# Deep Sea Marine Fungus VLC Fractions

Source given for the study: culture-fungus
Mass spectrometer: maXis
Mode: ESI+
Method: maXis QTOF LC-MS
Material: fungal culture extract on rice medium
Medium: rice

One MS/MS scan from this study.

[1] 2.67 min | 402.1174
m/z 113.0226 <52> [C5H5O3+], 179.0323 <19> [C9H7O4+], 208.0601 <14> [C10H10NO4+], 272.0909 <100> [C15H14NO4+], 273.0940 <18>, 298.0702 <26> [C16H12NO5+], 352.0804 <60> [C19H14NO6+ (loss of CH6O2)], 372.0698 <14> [C18H14NO8+ (loss of C2H6)], 373.0557 <19>, 384.1072 <46> [C20H18NO7+ (loss of H2O)].
Annotation: Tentative composition C20H20NO8+. Confidence 0.82.
